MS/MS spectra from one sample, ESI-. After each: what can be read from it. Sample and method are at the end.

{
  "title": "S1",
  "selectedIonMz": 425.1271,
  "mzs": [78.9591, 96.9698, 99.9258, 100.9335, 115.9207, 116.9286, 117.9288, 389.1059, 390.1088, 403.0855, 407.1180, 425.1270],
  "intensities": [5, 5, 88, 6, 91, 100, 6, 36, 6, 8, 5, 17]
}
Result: No annotation. CE 27.5.

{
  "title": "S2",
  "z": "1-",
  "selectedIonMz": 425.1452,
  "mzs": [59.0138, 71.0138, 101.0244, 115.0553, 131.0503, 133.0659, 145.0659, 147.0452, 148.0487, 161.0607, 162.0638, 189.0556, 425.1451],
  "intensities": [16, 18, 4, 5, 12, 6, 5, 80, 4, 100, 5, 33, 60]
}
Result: Likely formula C20H26O10 ([M-H]-, ion C20H25O10-). CE 27.5.
Peaks:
  425.1451: C20H25O10- (precursor)
  189.0556: C11H9O3-
  161.0607: C10H9O2-
  147.0452: C9H7O2-
  145.0659: C10H9O-
  133.0659: C9H9O-
  131.0503: C9H7O-
  115.0553: C9H7-
  101.0244: C4H5O3-
  71.0138: C3H3O2-
  59.0138: C2H3O2-

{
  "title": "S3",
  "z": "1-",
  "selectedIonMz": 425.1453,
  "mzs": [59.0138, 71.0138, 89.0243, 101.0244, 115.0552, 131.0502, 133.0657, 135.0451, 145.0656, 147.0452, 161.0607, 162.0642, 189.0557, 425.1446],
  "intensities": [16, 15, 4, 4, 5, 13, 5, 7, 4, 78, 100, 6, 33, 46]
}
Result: Likely formula C20H26O10 ([M-H]-, ion C20H25O10-). CE 27.5.
Peaks:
  425.1446: C20H25O10- (precursor)
  189.0557: C11H9O3-
  161.0607: C10H9O2-
  147.0452: C9H7O2-
  145.0656: C10H9O-
  135.0451: C8H7O2-
  133.0657: C9H9O-
  131.0502: C9H7O-
  115.0552: C9H7-
  101.0244: C4H5O3-
  89.0243: C3H5O3-
  71.0138: C3H3O2-
  59.0138: C2H3O2-

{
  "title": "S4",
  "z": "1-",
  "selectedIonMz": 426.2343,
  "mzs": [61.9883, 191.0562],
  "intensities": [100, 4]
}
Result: Level 4: C18H36NO10-. CE 27.5.
Peaks:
  191.0562: C7H11O6-

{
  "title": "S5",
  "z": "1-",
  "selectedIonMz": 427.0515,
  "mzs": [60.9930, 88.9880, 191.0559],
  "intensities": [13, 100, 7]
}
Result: C17H15O13- fits the precursor and fragments; [M-H]- of C17H16O13. Structure not assigned. CE 27.5.
Peaks:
  88.9880: C2HO4-
  60.9930: CHO3-

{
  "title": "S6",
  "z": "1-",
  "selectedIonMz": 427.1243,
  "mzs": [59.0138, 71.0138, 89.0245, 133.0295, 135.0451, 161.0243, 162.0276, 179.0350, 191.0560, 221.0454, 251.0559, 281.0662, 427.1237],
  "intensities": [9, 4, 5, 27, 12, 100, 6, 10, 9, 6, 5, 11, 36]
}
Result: Likely formula C19H24O11 ([M-H]-, ion C19H23O11-). CE 27.5.
Peaks:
  427.1237: C19H23O11- (precursor)
  281.0662: C13H13O7-
  251.0559: C12H11O6-
  221.0454: C11H9O5-
  191.0560: C7H11O6-
  179.0350: C9H7O4-
  161.0243: C9H5O3-
  135.0451: C8H7O2-
  133.0295: C8H5O2-
  89.0245: C3H5O3-
  71.0138: C3H3O2-
  59.0138: C2H3O2-

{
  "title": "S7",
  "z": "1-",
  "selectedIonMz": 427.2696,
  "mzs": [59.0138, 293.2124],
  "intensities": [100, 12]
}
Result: The ion is C23H39O7-. CE 27.5.
Peaks:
  293.2124: C18H29O3-
  59.0138: C2H3O2-

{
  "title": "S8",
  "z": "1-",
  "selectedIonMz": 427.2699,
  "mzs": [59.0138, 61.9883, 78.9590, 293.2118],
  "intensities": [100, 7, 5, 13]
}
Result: The ion is C23H39O7-. CE 27.5.
Peaks:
  293.2118: C18H29O3-
  59.0138: C2H3O2-

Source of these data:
Source given for the study: Nyssa sinensis
Mass spectrometer: Q Exactive
Data set: Reference metabolome of Nyssa sinensis, several tissues, redundant spectra removed
